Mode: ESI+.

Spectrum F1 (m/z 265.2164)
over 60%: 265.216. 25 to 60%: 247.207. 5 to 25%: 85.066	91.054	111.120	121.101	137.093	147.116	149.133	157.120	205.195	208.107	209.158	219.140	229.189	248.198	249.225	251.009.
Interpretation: Ion formula C17H29O2+; adduct and structure open. Observed at 5.9 min.
Peaks: m/z 265.216 C17H29O2+ (precursor); m/z 247.207 C17H27O+ (H2O lost); m/z 205.195 C15H25+ (C2H4O2 lost); m/z 149.133 C11H17+; m/z 147.116 C11H15+; m/z 121.101 C9H13+; m/z 91.054 C7H7+; m/z 85.066 C5H9O+

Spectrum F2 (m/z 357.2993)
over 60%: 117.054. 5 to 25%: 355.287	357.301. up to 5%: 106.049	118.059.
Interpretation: C21H41O4+; most likely C21H40O4 as [M+H]+. No structure assigned. Observed at 6.8 min.
Peaks: m/z 357.301 C21H41O4+ (precursor); m/z 117.054 C5H9O3+

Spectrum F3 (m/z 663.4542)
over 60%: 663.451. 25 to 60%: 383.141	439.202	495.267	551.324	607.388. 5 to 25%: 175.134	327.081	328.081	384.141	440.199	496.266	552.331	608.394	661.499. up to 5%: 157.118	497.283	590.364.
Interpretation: Ion formula C42H64O4P+; adduct and structure open. Observed at 9.2 min.
Peaks: m/z 663.451 C42H64O4P+ (precursor); m/z 607.388 C38H56O4P+ (C4H8 lost); m/z 551.324 C34H48O4P+; m/z 497.283 C30H42O4P+; m/z 495.267 C30H40O4P+; m/z 439.202 C26H32O4P+; m/z 383.141 C22H24O4P+

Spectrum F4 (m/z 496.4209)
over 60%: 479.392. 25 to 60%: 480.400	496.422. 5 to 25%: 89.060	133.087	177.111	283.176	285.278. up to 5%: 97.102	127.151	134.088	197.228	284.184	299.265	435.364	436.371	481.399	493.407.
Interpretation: Ion formula C26H58NO7+; adduct and structure open. Class: Organooxygen compounds. Observed at 7.4 min.
Peaks: m/z 496.422 C26H58NO7+ (precursor); m/z 479.392 C26H55O7+ (NH3 lost); m/z 283.176 C12H27O7+

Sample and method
Organism: Homo sapiens
Acquired on: maXis
Study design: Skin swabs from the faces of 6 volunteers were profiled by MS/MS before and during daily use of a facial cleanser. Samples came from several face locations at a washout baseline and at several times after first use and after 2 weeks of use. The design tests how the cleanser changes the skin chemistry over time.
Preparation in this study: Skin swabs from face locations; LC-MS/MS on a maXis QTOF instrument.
Run details: material: facial skin swab; time: day 14, 24 hours after use; treatment: Colgate facial cleanser
Title: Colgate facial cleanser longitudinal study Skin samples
